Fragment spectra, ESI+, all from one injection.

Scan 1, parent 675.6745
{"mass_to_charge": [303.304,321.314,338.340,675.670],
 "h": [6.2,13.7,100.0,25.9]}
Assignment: Ion formula C44H87N2O2+; adduct and structure open. Likely class: Fatty Acyls. Elutes at 268 s.
Assigned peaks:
- 675.670 precursor
- 338.340 C22H44NO+
- 321.314 C22H41O+
- 303.304 C22H39+

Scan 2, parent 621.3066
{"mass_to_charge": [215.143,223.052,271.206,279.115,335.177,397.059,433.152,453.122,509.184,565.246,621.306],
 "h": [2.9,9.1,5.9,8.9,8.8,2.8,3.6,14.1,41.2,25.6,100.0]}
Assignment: Likely formula C33H50O7P2 ([M+H]+, ion C33H51O7P2+). Likely class: Benzene and substituted derivatives. Elutes at 280 s.
Assigned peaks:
- 621.306 precursor
- 565.246 C29H43O7P2+ loss of C4H8
- 509.184 C25H35O7P2+ loss of C8H16
- 453.122 C21H27O7P2+ loss of C12H24
- 433.152 C19H31O7P2+ loss of C14H20
- 397.059 C17H19O7P2+
- 271.206 C19H27O+
- 223.052 C11H12O3P+
- 215.143 C15H19O+
Candidates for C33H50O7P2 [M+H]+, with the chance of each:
- CC(C)(C)c1ccc(OP2OCC3(CO2)COP(=O)(Oc2ccc(C(C)(C)C)cc2C(C)(C)C)OC3)c(C(C)(C)C)c1, p=0.30
- CC(C)(C)c1ccc(OP2(=O)OCC3(CO2)COP(=O)(c2ccc(C(C)(C)C)cc2C(C)(C)C)OC3)c(C(C)(C)C)c1 (in silico), p=0.04
- other, p=0.66

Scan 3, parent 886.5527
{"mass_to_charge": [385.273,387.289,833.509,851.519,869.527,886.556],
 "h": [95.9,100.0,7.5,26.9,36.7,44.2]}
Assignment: Likely formula C50H77O10P ([M+NH4]+, ion C50H81NO10P+). Likely class: Glycerophospholipids. Elutes at 287 s.
Assigned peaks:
- 886.556 precursor
- 869.527 C50H78O10P+ loss of NH3
- 851.519 C50H76O9P+ loss of H2O + NH3
- 833.509 C50H74O8P+ loss of 2 H2O + NH3
- 387.289 C25H39O3+

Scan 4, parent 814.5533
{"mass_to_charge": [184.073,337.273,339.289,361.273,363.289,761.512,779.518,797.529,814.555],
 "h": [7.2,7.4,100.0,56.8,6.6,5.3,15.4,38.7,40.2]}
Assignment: Likely formula C44H77O10P ([M+NH4]+, ion C44H81NO10P+). Likely class: Glycerophospholipids. Elutes at 302 s.
Assigned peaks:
- 814.555 precursor
- 797.529 C44H78O10P+ loss of NH3
- 779.518 C44H76O9P+ loss of H2O + NH3
- 761.512 C44H74O8P+ loss of 2 H2O + NH3
- 363.289 C23H39O3+
- 361.273 C23H37O3+
- 339.289 C21H39O3+
- 337.273 C21H37O3+
- 184.073 C5H15NO4P+

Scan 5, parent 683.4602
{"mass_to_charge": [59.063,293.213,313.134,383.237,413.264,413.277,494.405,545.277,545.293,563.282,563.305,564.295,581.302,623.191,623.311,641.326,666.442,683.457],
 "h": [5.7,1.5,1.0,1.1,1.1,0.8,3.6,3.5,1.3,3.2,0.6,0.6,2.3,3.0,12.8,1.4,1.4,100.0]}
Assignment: Not annotated. Elutes at 311 s.

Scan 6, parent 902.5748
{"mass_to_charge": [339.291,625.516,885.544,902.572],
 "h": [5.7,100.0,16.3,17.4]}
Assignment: Likely formula C47H81O13P ([M+NH4]+, ion C47H85NO13P+). Likely class: Glycerophospholipids. Elutes at 312 s.
Assigned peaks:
- 902.572 precursor
- 885.544 C47H82O13P+ loss of NH3
- 339.291 C21H39O3+

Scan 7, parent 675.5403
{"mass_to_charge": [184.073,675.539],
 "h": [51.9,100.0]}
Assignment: Level 3: SM 32:1;O2 | C37H75N2O6P | [M+H]+. Only the total of carbons and double bonds is known. Elutes at 319 s.
Assigned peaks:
- 675.539 precursor
- 184.073 C5H15NO4P+

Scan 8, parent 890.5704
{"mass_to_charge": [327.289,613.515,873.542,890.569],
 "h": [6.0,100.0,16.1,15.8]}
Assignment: Level 3: PI 37:4 | C46H81O13P | [M+NH4]+. Elutes at 322 s.
Assigned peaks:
- 890.569 precursor
- 873.542 C46H82O13P+ loss of NH3
- 327.289 C20H39O3+

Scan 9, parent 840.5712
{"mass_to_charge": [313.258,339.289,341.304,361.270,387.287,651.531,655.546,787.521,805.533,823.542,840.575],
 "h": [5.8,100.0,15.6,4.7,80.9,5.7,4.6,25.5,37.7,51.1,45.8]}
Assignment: Likely formula C46H79O10P ([M+NH4]+, ion C46H83NO10P+). Likely class: Glycerophospholipids. Elutes at 325 s.
Assigned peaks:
- 840.575 precursor
- 823.542 C46H80O10P+ loss of NH3
- 805.533 C46H78O9P+ loss of H2O + NH3
- 787.521 C46H76O8P+ loss of 2 H2O + NH3
- 387.287 C25H39O3+
- 341.304 C21H41O3+
- 339.289 C21H39O3+

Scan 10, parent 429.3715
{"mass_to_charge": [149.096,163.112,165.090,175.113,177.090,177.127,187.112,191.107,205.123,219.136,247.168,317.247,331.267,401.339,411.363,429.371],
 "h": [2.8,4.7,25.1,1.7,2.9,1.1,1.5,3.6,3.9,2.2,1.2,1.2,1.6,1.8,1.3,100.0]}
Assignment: Ion formula C29H49O2+; adduct and structure open. Likely class: Prenol lipids. Elutes at 329 s.
Assigned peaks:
- 429.371 precursor
- 411.363 C29H47O+ loss of H2O
- 401.339 C27H45O2+ loss of C2H4
- 317.247 C21H33O2+ loss of C8H16
- 247.168 C16H23O2+ loss of C13H26
- 205.123 C13H17O2+
- 191.107 C12H15O2+
- 187.112 C13H15O+
- 177.127 C12H17O+
- 177.090 C11H13O2+
- 175.113 C12H15O+
- 165.090 C10H13O2+
- 163.112 C11H15O+
- 149.096 C10H13O+

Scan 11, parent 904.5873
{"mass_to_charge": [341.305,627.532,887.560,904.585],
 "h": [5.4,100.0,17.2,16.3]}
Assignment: Likely formula C47H83O13P ([M+NH4]+, ion C47H87NO13P+). Elutes at 343 s.
Assigned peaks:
- 904.585 precursor
- 887.560 C47H84O13P+ loss of NH3
- 341.305 C21H41O3+

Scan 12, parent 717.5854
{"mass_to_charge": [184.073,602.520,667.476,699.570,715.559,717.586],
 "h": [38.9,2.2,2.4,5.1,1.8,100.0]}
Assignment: SM 35:1;O2, C40H81N2O6P, [M+H]+; sphingomyelin by its class-specific fragments. Elutes at 372 s.
Assigned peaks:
- 717.586 precursor
- 184.073 C5H15NO4P+

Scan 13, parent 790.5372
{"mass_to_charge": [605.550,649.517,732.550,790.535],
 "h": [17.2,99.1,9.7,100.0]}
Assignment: phosphatidylethanolamine; PE 40:7; C45H76NO8P; [M+H]+. Elutes at 383 s.
Assigned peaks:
- 790.535 precursor
- 605.550 C39H73O4+ loss of C6H4NO4P

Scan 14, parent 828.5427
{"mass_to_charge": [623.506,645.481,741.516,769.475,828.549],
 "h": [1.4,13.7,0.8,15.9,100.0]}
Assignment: Likely formula C46H80NO8P ([M+Na]+, ion C46H80NNaO8P+). Likely class: Glycerophospholipids. Elutes at 384 s.
Assigned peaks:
- 828.549 precursor
- 769.475 C43H71NaO8P+ loss of C3H9N

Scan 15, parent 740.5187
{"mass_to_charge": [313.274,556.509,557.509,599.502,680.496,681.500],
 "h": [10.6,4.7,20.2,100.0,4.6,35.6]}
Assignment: Level 3: PE 36:4 | C41H74NO8P | [M+H]+. Elutes at 388 s.
Assigned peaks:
- 680.496 C39H71NO6P+ loss of C2H4O2
- 599.502 C39H67O4+ loss of C2H8NO4P
- 556.509 C37H66NO2+ loss of C4H9O6P
- 313.274 C19H37O3+

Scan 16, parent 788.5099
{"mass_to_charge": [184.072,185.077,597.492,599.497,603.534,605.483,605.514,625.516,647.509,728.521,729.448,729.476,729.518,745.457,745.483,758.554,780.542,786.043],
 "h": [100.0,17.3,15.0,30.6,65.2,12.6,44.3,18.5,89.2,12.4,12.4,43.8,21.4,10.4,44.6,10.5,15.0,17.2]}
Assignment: No confident match or formula. Elutes at 396 s.

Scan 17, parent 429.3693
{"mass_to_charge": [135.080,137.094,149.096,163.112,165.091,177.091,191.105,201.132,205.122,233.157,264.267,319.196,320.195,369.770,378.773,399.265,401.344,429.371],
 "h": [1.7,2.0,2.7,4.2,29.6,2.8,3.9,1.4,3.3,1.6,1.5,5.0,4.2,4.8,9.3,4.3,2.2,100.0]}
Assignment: Ion formula C29H49O2+; adduct and structure open. Elutes at 398 s.
Assigned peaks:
- 429.371 precursor
- 401.344 C27H45O2+ loss of C2H4
- 205.122 C13H17O2+
- 191.105 C12H15O2+
- 177.091 C11H13O2+
- 165.091 C10H13O2+
- 163.112 C11H15O+
- 149.096 C10H13O+
- 135.080 C9H11O+

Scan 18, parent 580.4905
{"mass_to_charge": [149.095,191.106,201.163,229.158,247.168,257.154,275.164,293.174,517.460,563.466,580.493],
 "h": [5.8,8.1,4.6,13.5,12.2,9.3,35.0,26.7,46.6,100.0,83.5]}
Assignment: Likely formula C35H62O5 ([M+NH4]+, ion C35H66NO5+). Elutes at 408 s.
Assigned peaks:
- 580.493 precursor
- 563.466 C35H63O5+ loss of NH3
- 517.460 C34H61O3+ loss of CH5NO2
- 293.174 C17H25O4+
- 275.164 C17H23O3+
- 257.154 C17H21O2+
- 247.168 C16H23O2+
- 229.158 C16H21O+
- 201.163 C15H21+
- 191.106 C12H15O2+
- 149.095 C10H13O+

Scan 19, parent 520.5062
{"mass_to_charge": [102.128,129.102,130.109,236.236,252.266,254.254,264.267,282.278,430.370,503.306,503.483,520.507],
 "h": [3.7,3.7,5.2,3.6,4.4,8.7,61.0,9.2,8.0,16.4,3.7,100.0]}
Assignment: Ion formula C34H66NO2+; adduct and structure open. Likely class: Sphingolipids. Elutes at 411 s.
Assigned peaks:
- 520.507 precursor
- 503.483 C34H63O2+ loss of NH3
- 282.278 C18H36NO+
- 264.267 C18H34N+
- 252.266 C17H34N+
- 236.236 C16H30N+
- 102.128 C6H16N+

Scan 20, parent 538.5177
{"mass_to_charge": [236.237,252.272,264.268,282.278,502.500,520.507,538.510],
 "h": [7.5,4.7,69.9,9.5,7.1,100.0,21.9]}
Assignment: [M+H]+ of Cer 18:1;O2/16:0, C34H67NO3 (rule-based lipid annotation). Elutes at 412 s.
Assigned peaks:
- 520.507 C34H66NO2+ loss of H2O
- 502.500 C34H64NO+ loss of 2 H2O
- 282.278 C18H36NO+
- 264.268 C18H34N+
- 236.237 C16H30N+

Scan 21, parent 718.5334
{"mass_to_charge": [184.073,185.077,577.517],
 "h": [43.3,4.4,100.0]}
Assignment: Ion formula C39H77NO8P+; adduct and structure open. Elutes at 415 s.
Assigned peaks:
- 577.517 C37H69O4+ loss of C2H8NO4P
- 184.073 C5H15NO4P+

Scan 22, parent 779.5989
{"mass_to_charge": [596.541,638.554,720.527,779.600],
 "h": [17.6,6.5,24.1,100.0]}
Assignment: Lipid SM 38:2;O2 (C43H85N2O6P, [M+Na]+); chains and positions are not fixed. Elutes at 416 s.
Assigned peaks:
- 779.600 precursor
- 720.527 C40H76NNaO6P+ loss of C3H9N
- 638.554 C42H72NO3+ loss of CH13NNaO3P

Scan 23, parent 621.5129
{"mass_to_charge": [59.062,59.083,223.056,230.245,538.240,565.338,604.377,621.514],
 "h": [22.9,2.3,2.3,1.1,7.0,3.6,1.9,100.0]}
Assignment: Not annotated. Elutes at 419 s.

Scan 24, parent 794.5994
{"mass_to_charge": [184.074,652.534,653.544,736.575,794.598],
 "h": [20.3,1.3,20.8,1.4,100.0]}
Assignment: Lipid: PC O-38:5 (C46H84NO7P, [M+H]+). Elutes at 420 s.
Assigned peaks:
- 794.598 precursor
- 184.074 C5H15NO4P+

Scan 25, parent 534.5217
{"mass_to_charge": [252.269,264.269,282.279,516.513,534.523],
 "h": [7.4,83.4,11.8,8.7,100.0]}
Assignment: Ion formula C35H68NO2+; adduct and structure open. Elutes at 429 s.
Assigned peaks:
- 534.523 precursor
- 516.513 C35H66NO+ loss of H2O
- 282.279 C18H36NO+
- 264.269 C18H34N+
- 252.269 C17H34N+

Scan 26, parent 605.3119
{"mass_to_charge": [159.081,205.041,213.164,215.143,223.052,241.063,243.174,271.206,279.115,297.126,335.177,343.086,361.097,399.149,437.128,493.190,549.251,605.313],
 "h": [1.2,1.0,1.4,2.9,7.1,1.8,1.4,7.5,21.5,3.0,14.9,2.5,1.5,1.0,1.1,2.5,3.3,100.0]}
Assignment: [M+H]+ of C33H50O6P2. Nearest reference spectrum Bis (2,4-di-tert-butylphenyl) pentaerythritol diphosphite, CC(C)(C)c1ccc(OP2OCC3(CO2)COP(Oc2ccc(C(C)(C)C)cc2C(C)(C)C)OC3)c(C(C)(C)C)c1; the fit is partial, so an isomer is as likely. Elutes at 434 s.
Assigned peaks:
- 605.313 precursor
- 271.206 C19H27O+
- 243.174 C17H23O+
- 215.143 C15H19O+
- 213.164 C16H21+
- 159.081 C11H11O+

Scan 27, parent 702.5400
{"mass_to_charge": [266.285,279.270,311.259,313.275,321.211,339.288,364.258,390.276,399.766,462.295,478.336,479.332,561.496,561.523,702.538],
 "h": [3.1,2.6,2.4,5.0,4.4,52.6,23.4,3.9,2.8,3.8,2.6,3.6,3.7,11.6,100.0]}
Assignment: Likely formula C39H76NO7P ([M+H]+, ion C39H77NO7P+). Likely class: Glycerophospholipids. Elutes at 437 s.
Assigned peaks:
- 702.538 precursor
- 561.523 C37H69O3+ loss of C2H8NO4P
- 462.295 C23H45NO6P+
- 390.276 C20H41NO4P+
- 364.258 C18H39NO4P+
- 339.288 C21H39O3+
- 313.275 C19H37O3+
- 311.259 C19H35O3+
- 279.270 C19H35O+
- 266.285 C18H36N+

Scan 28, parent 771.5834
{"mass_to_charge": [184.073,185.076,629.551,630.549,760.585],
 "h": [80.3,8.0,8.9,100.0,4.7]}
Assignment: No annotation. Elutes at 437 s.

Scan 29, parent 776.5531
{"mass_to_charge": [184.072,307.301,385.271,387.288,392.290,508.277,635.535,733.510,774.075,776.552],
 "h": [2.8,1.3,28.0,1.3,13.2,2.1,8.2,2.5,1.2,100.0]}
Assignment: Ion formula C45H79NO7P+; adduct and structure open. Likely class: Glycerophospholipids. Elutes at 438 s.
Assigned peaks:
- 776.552 precursor
- 392.290 C20H43NO4P+
- 387.288 C25H39O3+
- 307.301 C21H39O+
- 184.072 C5H15NO4P+

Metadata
Organism or sample type: Homo sapiens
Study design: Lipidomics of retinal exudates in Coats disease, comparing subretinal fluid and cyst/blood-derived material with plasma from patients and a control. Pooled plasma, lipid standards and experiment pools serve as quality and reference samples.
Clinical group: control
Material: subretinal fluid
Data set: Metabolomics Workbench ST000669 - GNPS - Characterization of Retinal Exudates in Coats Disease - lipid profile
Accession: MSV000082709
